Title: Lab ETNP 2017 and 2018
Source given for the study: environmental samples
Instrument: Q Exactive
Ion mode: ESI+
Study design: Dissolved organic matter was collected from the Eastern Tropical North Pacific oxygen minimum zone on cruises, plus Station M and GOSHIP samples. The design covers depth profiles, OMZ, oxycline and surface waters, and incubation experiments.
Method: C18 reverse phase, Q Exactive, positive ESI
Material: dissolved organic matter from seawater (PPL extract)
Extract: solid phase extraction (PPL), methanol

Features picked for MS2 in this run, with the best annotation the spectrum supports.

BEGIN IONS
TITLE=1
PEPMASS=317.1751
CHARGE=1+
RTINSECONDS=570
95.086 11 C7H11+
105.070 24 C8H9+
107.086 9 C8H11+
109.101 9 C8H13+
119.086 13 C9H11+ loss of C10H14O4
133.101 11 C10H13+ loss of C9H12O4
143.034 17 C6H7O4+ loss of C13H18
145.101 9 C11H13+ loss of C8H12O4
157.102 11 C12H13+ loss of C7H12O4
171.117 13 C13H15+ loss of C6H10O4
183.118 9 C14H15+ loss of C5H10O4
197.133 12 C15H17+ loss of C4H8O4
201.091 9 C13H13O2+ loss of C6H12O2
211.112 9 C15H15O+ loss of C4H10O3
215.107 9 C14H15O2+ loss of C5H10O2
225.128 10 C16H17O+ loss of C3H8O3
225.164 10 C17H21+ loss of C2H4O4
227.180 9 C17H23+ loss of C2H2O4
239.143 10 C17H19O+ loss of C2H6O3
243.137 9 C16H19O2+ loss of C3H6O2
243.175 16 C17H23O+ loss of C2H2O3
253.159 13 C18H21O+ loss of CH2O2 + H2O
257.154 17 C17H21O2+ loss of C2H4O2
271.169 30 C18H23O2+ loss of CH2O2
281.153 9 C19H21O2+ loss of 2 H2O
285.148 12 C18H21O3+ loss of CH4O
299.164 28 C19H23O3+ loss of H2O
317.175 100 C19H25O4+ precursor
END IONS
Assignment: The ion is C19H25O4+. (p = 1.00)

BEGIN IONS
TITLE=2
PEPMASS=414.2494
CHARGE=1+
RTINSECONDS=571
147.117 32 C11H15+
203.107 27 C13H15O2+
207.138 51 C13H19O2+
217.122 27 C14H17O2+ loss of C7H19NO5
241.158 49
245.116 37
259.169 55
263.164 100 C16H23O3+ loss of C5H13NO4
269.154 39 C18H21O2+ loss of C3H15NO5
273.113 29
273.149 25
273.185 25 C18H25O2+ loss of C3H11NO5
287.128 38
287.164 72 C18H23O3+ loss of C3H13NO4
301.180 42 C19H25O3+ loss of C2H11NO4
305.138 39
305.174 42 C18H25O4+ loss of C3H11NO3
315.158 34 C19H23O4+ loss of C2H13NO3
319.189 76 C19H27O4+ loss of C2H9NO3
323.186 64 C18H27O5+ loss of C3H9NO2
329.174 27 C20H25O4+ loss of CH11NO3
333.170 38 C19H25O5+ loss of C2H11NO2
337.201 77 C19H29O5+ loss of C2H7NO2
347.185 63 C20H27O5+ loss of CH9NO2
365.159 56
365.197 51 C20H29O6+ loss of CH7NO
379.219 33
397.228 72
END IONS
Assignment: Likely formula C21H32O7 ([M+NH4]+, ion C21H36NO7+). (p = 0.97)

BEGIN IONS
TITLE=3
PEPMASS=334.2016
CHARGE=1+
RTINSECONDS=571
105.033 6 C7H5O+
105.070 7 C8H9+
143.034 7 C6H7O4+ loss of C13H21N
175.148 5 C13H19+ loss of C6H9NO4
243.175 5 C17H23O+ loss of C2H5NO3
253.159 5 C18H21O+ loss of CH7NO3
271.169 17 C18H23O2+ loss of CH5NO2
299.164 16 C19H23O3+ loss of H2O + NH3
317.141 4
317.175 100 C19H25O4+ loss of NH3
334.206 11
END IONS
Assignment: Likely formula C19H24O4 ([M+NH4]+, ion C19H28NO4+). (p = 0.98)

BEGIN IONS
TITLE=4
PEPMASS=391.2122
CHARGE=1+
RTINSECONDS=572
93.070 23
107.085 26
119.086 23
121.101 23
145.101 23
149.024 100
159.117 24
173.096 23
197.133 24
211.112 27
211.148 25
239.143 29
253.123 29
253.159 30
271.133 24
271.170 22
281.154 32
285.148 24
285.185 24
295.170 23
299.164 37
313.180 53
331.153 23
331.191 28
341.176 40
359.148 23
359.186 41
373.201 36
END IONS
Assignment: Unknown.

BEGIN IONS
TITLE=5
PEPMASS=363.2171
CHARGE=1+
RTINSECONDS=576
119.086 5 C9H11+
133.101 7 C10H13+
149.096 12 C10H13O+
157.101 5 C12H13+
159.117 7 C12H15+
161.096 11 C11H13O+
171.117 7 C13H15+ loss of C8H16O5
173.133 5 C13H17+ loss of C8H14O5
175.112 5 C12H15O+ loss of C9H16O4
183.117 6 C14H15+ loss of C7H16O5
187.112 6 C13H15O+ loss of C8H16O4
197.132 7 C15H17+ loss of C6H14O5
201.127 6 C14H17O+ loss of C7H14O4
225.164 9 C17H21+ loss of C4H10O5
229.122 8 C15H17O2+ loss of C6H14O3
243.138 7 C16H19O2+ loss of C5H12O3
243.174 8 C17H23O+ loss of C4H8O4
257.153 5 C17H21O2+ loss of C4H10O3
267.174 8 C19H23O+ loss of C2H8O4
271.169 12 C18H23O2+ loss of C3H8O3
285.184 44 C19H25O2+ loss of C2H6O3
303.158 6 C18H23O4+ loss of C3H8O
303.195 10 C19H27O3+ loss of C2H4O2
313.179 12 C20H25O3+ loss of CH6O2
331.155 7
331.190 100 C20H27O4+ loss of CH4O
345.206 66 C21H29O4+ loss of H2O
363.217 16 C21H31O5+ precursor
END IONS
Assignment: The ion is C21H31O5+. (p = 1.00)

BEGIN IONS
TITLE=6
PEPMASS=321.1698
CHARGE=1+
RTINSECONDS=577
83.049 63 C5H7O+
105.070 16 C8H9+
119.085 26 C9H11+
121.101 14 C9H13+
133.101 66 C10H13+ loss of C8H12O5
145.101 22 C11H13+ loss of C7H12O5
147.117 25 C11H15+ loss of C7H10O5
159.117 17 C12H15+ loss of C6H10O5
161.096 44 C11H13O+ loss of C7H12O4
173.096 16 C12H13O+ loss of C6H12O4
173.132 20 C13H17+ loss of C5H8O5
187.112 15 C13H15O+ loss of C5H10O4
197.133 18 C15H17+ loss of C3H8O5
201.091 15 C13H13O2+ loss of C5H12O3
201.128 25 C14H17O+ loss of C4H8O4
205.086 16 C12H13O3+ loss of C6H12O2
215.143 21 C15H19O+ loss of C3H6O4
225.128 33 C16H17O+ loss of C2H8O4
229.122 20 C15H17O2+ loss of C3H8O3
243.138 38 C16H19O2+ loss of C2H6O3
253.122 37 C17H17O2+ loss of CH8O3
261.149 32 C16H21O3+ loss of C2H4O2
271.133 28 C17H19O3+ loss of CH6O2
285.148 26 C18H21O3+ loss of 2 H2O
289.145 22 C17H21O4+ loss of CH4O
303.160 82 C18H23O4+ loss of H2O
303.195 18
321.171 100 C18H25O5+ precursor
END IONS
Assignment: The ion is C18H25O5+. (p = 1.00)

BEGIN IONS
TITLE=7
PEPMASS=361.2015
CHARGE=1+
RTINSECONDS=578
95.085 22 C7H11+
107.086 27 C8H11+
121.101 23 C9H13+
145.101 27 C11H13+
157.101 25 C12H13+
171.117 23 C13H15+ loss of C8H14O5
195.117 22 C15H15+ loss of C6H14O5
199.112 27 C14H15O+ loss of C7H14O4
213.128 27 C15H17O+ loss of C6H12O4
223.113 24
227.107 25 C15H15O2+ loss of C6H14O3
237.129 22
241.122 38 C16H17O2+ loss of C5H12O3
241.159 29 C17H21O+ loss of C4H8O4
255.138 32 C17H19O2+ loss of C4H10O3
269.121 25
269.153 46 C18H21O2+ loss of C3H8O3
283.169 47 C19H23O2+ loss of C2H6O3
287.128 23 C17H19O4+ loss of C4H10O
299.199 25 C20H27O2+ loss of CH2O3
301.143 33 C18H21O4+ loss of C3H8O
301.179 59 C19H25O3+ loss of C2H4O2
311.164 41 C20H23O3+ loss of CH6O2
315.196 32 C20H27O3+ loss of CH2O2
329.138 28
329.175 51 C20H25O4+ loss of CH4O
343.190 100 C21H27O4+ loss of H2O
361.201 93 C21H29O5+ precursor
END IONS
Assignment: The ion is C21H29O5+. (p = 1.00)

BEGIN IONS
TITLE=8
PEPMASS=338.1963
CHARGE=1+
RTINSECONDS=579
83.049 13 C5H7O+
109.101 8 C8H13+
119.086 10 C9H11+
133.101 16 C10H13+
145.101 6 C11H13+ loss of C7H15NO5
147.117 7 C11H15+ loss of C7H13NO5
151.112 5 C10H15O+ loss of C8H13NO4
161.096 15 C11H13O+ loss of C7H15NO4
197.133 7 C15H17+ loss of C3H11NO5
201.127 5 C14H17O+ loss of C4H11NO4
205.086 6 C12H13O3+ loss of C6H15NO2
215.143 5 C15H19O+ loss of C3H9NO4
225.127 7 C16H17O+ loss of C2H11NO4
229.122 6 C15H17O2+ loss of C3H11NO3
243.138 11 C16H19O2+ loss of C2H9NO3
253.122 11 C17H17O2+ loss of CH11NO3
259.169 5 C17H23O2+ loss of CH5NO3
261.148 9 C16H21O3+ loss of C2H7NO2
271.132 8 C17H19O3+ loss of CH9NO2
275.164 7 C17H23O3+ loss of CH5NO2
275.199 7
277.180 5 C17H25O3+ loss of CH3NO2
285.148 10 C18H21O3+ loss of 2 H2O + NH3
289.138 13
303.159 35 C18H23O4+ loss of H2O + NH3
303.195 11
321.170 100 C18H25O5+ loss of NH3
321.206 12
END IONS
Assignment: Likely formula C18H24O5 ([M+NH4]+, ion C18H28NO5+). (p = 0.99)

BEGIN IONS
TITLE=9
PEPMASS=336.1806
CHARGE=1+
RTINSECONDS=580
171.117 5 C13H15+ loss of C5H11NO5
199.112 9 C14H15O+ loss of C4H11NO4
213.127 11 C15H17O+ loss of C3H9NO4
227.107 11 C15H15O2+ loss of C3H11NO3
241.123 9 C16H17O2+ loss of C2H9NO3
259.133 10 C16H19O3+ loss of C2H7NO2
269.117 4 C17H17O3+ loss of CH9NO2
287.128 100 C17H19O4+ loss of CH7NO
305.138 43 C17H21O5+ loss of CH5N
319.154 46 C18H23O5+ loss of NH3
END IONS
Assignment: Likely formula C18H22O5 ([M+NH4]+, ion C18H26NO5+). (p = 0.99)

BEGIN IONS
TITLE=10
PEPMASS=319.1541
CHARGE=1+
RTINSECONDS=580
95.086 16 C7H11+
105.070 15 C8H9+
143.086 17 C11H11+ loss of C7H12O5
145.101 22 C11H13+ loss of C7H10O5
157.101 32 C12H13+ loss of C6H10O5
159.118 15 C12H15+ loss of C6H8O5
171.117 29 C13H15+ loss of C5H8O5
185.096 26 C13H13O+ loss of C5H10O4
185.133 23 C14H17+ loss of C4H6O5
199.112 38 C14H15O+ loss of C4H8O4
199.148 18 C15H19+ loss of C3H4O5
213.128 38 C15H17O+ loss of C3H6O4
217.123 16 C14H17O2+ loss of C4H6O3
227.107 38 C15H15O2+ loss of C3H8O3
227.142 20 C16H19O+ loss of C2H4O4
241.122 27 C16H17O2+ loss of C2H6O3
241.159 22 C17H21O+ loss of CH2O4
245.117 17 C15H17O3+ loss of C3H6O2
245.153 16 C16H21O2+ loss of C2H2O3
259.133 36 C16H19O3+ loss of C2H4O2
259.169 37
269.153 20
273.185 25
287.127 100 C17H19O4+ loss of CH4O
287.164 38
301.180 32
305.138 38 C17H21O5+ loss of CH2
319.154 38 C18H23O5+ precursor
END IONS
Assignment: The ion is C18H23O5+. (p = 1.00) Possibly an in-source product of 9.

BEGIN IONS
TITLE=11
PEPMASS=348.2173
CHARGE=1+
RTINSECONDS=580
95.086 2 C7H11+
107.086 3 C8H11+
111.044 5 C6H7O2+
119.085 3 C9H11+
121.101 2 C9H13+
133.101 2 C10H13+
135.117 2 C10H15+
171.117 4 C13H15+ loss of C7H15NO4
183.117 2 C14H15+ loss of C6H15NO4
185.132 2 C14H17+ loss of C6H13NO4
190.122 2 C12H16NO+ loss of C8H14O3
220.133 6 C13H18NO2+ loss of C7H12O2
257.155 2
271.134 3 C17H19O3+ loss of C3H11NO
271.169 4 C18H23O2+ loss of C2H7NO2
285.184 9 C19H25O2+ loss of CH5NO2
288.167 2
288.197 5 C18H26NO2+ loss of C2H4O2
312.195 3 C20H26NO2+ loss of 2 H2O
313.180 11 C20H25O3+ loss of H2O + NH3
316.161 3
316.194 2
320.223 5 C19H30NO3+ loss of CO
330.175 2
330.211 6
331.154 3
331.190 16 C20H27O4+ loss of NH3
348.218 100 C20H30NO4+ precursor
END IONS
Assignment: The ion is C20H30NO4+. (p = 1.00)

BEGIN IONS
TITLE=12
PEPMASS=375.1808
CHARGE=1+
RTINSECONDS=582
95.049 10 C6H7O+
113.023 16 C5H5O3+
127.075 13 C7H11O2+
128.083 10
157.102 9 C12H13+
159.081 10 C11H11O+
167.071 22 C9H11O3+
187.075 10 C12H11O2+ loss of C9H16O4
209.081 22 C11H13O4+ loss of C10H14O2
209.133 12 C16H17+ loss of C5H10O6
227.143 21 C16H19O+ loss of C5H8O5
237.128 14 C17H17O+ loss of C4H10O5
255.085 20 C12H15O6+ loss of C9H12
255.138 16 C17H19O2+ loss of C4H8O4
269.100 24
269.153 9 C18H21O2+ loss of C3H6O4
283.107 17
283.133 10 C18H19O3+ loss of C3H8O3
283.169 9 C19H23O2+ loss of C2H4O4
287.164 18 C18H23O3+ loss of C3H4O3
297.148 13 C19H21O3+ loss of C2H6O3
297.184 11 C20H25O2+ loss of CH2O4
311.100 17
315.160 41 C19H23O4+ loss of C2H4O2
343.128 15
343.188 14
357.169 13 C21H25O5+ loss of H2O
375.179 100 C21H27O6+ precursor
END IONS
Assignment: The ion is C21H27O6+. (p = 0.99)

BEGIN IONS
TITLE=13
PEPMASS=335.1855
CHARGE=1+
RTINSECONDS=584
119.086 20 C9H11+
145.102 18 C11H13+ loss of C8H14O5
159.117 19 C12H15+ loss of C7H12O5
171.117 22 C13H15+ loss of C6H12O5
173.096 32 C12H13O+ loss of C7H14O4
173.133 21 C13H17+ loss of C6H10O5
187.112 25 C13H15O+ loss of C6H12O4
187.148 17 C14H19+ loss of C5H8O5
197.132 19 C15H17+ loss of C4H10O5
201.091 40 C13H13O2+ loss of C6H14O3
201.128 26 C14H17O+ loss of C5H10O4
205.086 24 C12H13O3+ loss of C7H14O2
215.107 35 C14H15O2+ loss of C5H12O3
215.143 30 C15H19O+ loss of C4H8O4
229.123 18 C15H17O2+ loss of C4H10O3
229.159 23 C16H21O+ loss of C3H6O4
243.101 28
243.138 34 C16H19O2+ loss of C3H8O3
257.154 61 C17H21O2+ loss of C2H6O3
261.148 20 C16H21O3+ loss of C3H6O2
275.128 82 C16H19O4+ loss of C3H8O
275.164 45 C17H23O3+ loss of C2H4O2
285.149 29 C18H21O3+ loss of CH6O2
289.180 19 C18H25O3+ loss of CH2O2
303.123 27
303.159 100 C18H23O4+ loss of CH4O
317.174 21 C19H25O4+ loss of H2O
335.185 62 C19H27O5+ precursor
END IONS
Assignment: The ion is C19H27O5+. (p = 1.00)

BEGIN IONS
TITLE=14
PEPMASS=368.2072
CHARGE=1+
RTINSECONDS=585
185.096 5 C13H13O+ loss of C6H17NO5
227.144 5 C16H19O+ loss of C3H11NO5
231.139 8 C15H19O2+ loss of C4H11NO4
245.153 5 C16H21O2+ loss of C3H9NO4
255.138 14 C17H19O2+ loss of C2H11NO4
255.175 4 C18H23O+ loss of CH7NO5
259.133 6 C16H19O3+ loss of C3H11NO3
273.149 27 C17H21O3+ loss of C2H9NO3
291.159 17 C17H23O4+ loss of C2H7NO2
305.211 7
319.154 100 C18H23O5+ loss of CH7NO
333.206 4
337.165 34 C18H25O6+ loss of CH5N
351.180 51 C19H27O6+ loss of NH3
368.209 17 C19H30NO6+ precursor
END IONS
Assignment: Likely formula C19H26O6 ([M+NH4]+, ion C19H30NO6+). (p = 0.99)

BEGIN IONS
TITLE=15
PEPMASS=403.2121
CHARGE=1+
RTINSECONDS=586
81.070 16 C6H9+
93.070 14 C7H9+
95.086 17 C7H11+
105.070 13 C8H9+
107.086 14 C8H11+
109.065 13 C7H9O+
119.086 17 C9H11+
121.101 14 C9H13+
145.101 13 C11H13+
147.117 13 C11H15+
159.117 14 C12H15+
183.117 13 C14H15+
199.112 15 C14H15O+
209.133 15 C16H17+ loss of C7H14O6
213.128 17 C15H17O+ loss of C8H14O5
255.139 15 C17H19O2+ loss of C6H12O4
265.158 16 C19H21O+ loss of C4H10O5
269.154 16 C18H21O2+ loss of C5H10O4
283.169 18 C19H23O2+ loss of C4H8O4
293.154 16 C20H21O2+ loss of C3H10O4
297.185 17 C20H25O2+ loss of C3H6O4
311.164 26 C20H23O3+ loss of C3H8O3
325.180 26 C21H25O3+ loss of C2H6O3
343.191 23 C21H27O4+ loss of C2H4O2
353.174 19 C22H25O4+ loss of CH6O2
371.187 22 C22H27O5+ loss of CH4O
385.200 24 C23H29O5+ loss of H2O
403.213 100 C23H31O6+ precursor
END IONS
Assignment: The ion is C23H31O6+. (p = 1.00)

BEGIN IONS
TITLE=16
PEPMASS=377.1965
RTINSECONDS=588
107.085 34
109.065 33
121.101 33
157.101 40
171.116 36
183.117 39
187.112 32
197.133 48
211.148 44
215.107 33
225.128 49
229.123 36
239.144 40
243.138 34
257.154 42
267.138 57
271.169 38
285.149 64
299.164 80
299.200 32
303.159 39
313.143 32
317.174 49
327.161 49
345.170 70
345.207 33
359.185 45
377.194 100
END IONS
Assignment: No annotation.

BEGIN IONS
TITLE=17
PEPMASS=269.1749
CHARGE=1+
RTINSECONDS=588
95.086 6 C7H11+ loss of C8H14O4
107.086 4 C8H11+ loss of C7H14O4
109.101 17 C8H13+ loss of C7H12O4
125.096 5 C8H13O+ loss of C7H12O3
135.080 12 C9H11O+ loss of C6H14O3
137.096 7 C9H13O+ loss of C6H12O3
139.075 12 C8H11O2+ loss of C7H14O2
149.133 12 C11H17+ loss of C4H8O4
151.148 12 C11H19+ loss of C4H6O4
167.143 8 C11H19O+ loss of C4H6O3
191.143 8 C13H19O+ loss of C2H6O3
193.159 7 C13H21O+ loss of C2H4O3
195.138 100 C12H19O2+ loss of C3H6O2
237.149 4 C14H21O3+ loss of CH4O
269.175 13 C15H25O4+ precursor
END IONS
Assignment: Likely formula C15H24O4 ([M+H]+, ion C15H25O4+). (p = 0.91)

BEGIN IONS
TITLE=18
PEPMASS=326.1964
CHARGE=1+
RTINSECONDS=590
93.070 4 C7H9+
95.085 6 C7H11+
107.085 4 C8H11+
111.080 12 C7H11O+
119.086 10 C9H11+
121.064 4 C8H9O+
127.075 7 C7H11O2+ loss of C10H17NO3
133.101 5 C10H13+ loss of C7H15NO5
137.096 5 C9H13O+ loss of C8H15NO4
151.038 6 C8H7O3+ loss of C9H21NO2
153.054 6 C8H9O3+ loss of C9H19NO2
153.090 5 C9H13O2+ loss of C8H15NO3
165.054 4 C9H9O3+ loss of C8H19NO2
165.091 100 C10H13O2+ loss of C7H15NO3
167.033 7 C8H7O4+ loss of C9H21NO
177.054 5 C10H9O3+ loss of C7H19NO2
179.107 28 C11H15O2+ loss of C6H13NO3
207.102 45 C12H15O3+ loss of C5H13NO2
225.112 5 C12H17O4+ loss of C5H11NO
291.193 6
294.155 7
309.168 5
END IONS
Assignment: The ion is C17H28NO5+. (p = 0.92)

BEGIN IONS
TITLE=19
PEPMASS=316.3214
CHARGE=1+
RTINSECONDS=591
85.101 2 C6H13+
88.076 13
106.086 24
298.310 1 C19H40NO+ loss of H2O
316.321 100 C19H42NO2+ precursor
END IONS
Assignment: The ion is C19H42NO2+. (p = 1.00)

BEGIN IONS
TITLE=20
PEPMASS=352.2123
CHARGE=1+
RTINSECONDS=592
81.070 23 C6H9+
93.070 11 C7H9+
95.085 24 C7H11+
109.101 15 C8H13+
119.085 10 C9H11+
133.101 11 C10H13+
171.116 12 C13H15+ loss of C6H15NO5
185.132 11 C14H17+ loss of C5H13NO5
201.164 11 C15H21+ loss of C4H9NO5
229.159 18 C16H21O+ loss of C3H9NO4
231.174 44 C16H23O+ loss of C3H7NO4
239.143 13 C17H19O+ loss of C2H11NO4
243.138 10 C16H19O2+ loss of C3H11NO3
243.174 26 C17H23O+ loss of C2H7NO4
257.154 74 C17H21O2+ loss of C2H9NO3
259.170 15 C17H23O2+ loss of C2H7NO3
261.185 13 C17H25O2+ loss of C2H5NO3
271.169 34 C18H23O2+ loss of CH7NO3
273.185 14 C18H25O2+ loss of CH5NO3
275.164 77 C17H23O3+ loss of C2H7NO2
285.148 100 C18H21O3+ loss of CH9NO2
289.180 15 C18H25O3+ loss of CH5NO2
299.164 12 C19H23O3+ loss of 2 H2O + NH3
303.159 89 C18H23O4+ loss of CH7NO
317.175 27 C19H25O4+ loss of H2O + NH3
335.185 28 C19H27O5+ loss of NH3
335.294 17
352.215 23 C19H30NO5+ precursor
END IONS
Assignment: The ion is C19H30NO5+. (p = 1.00)
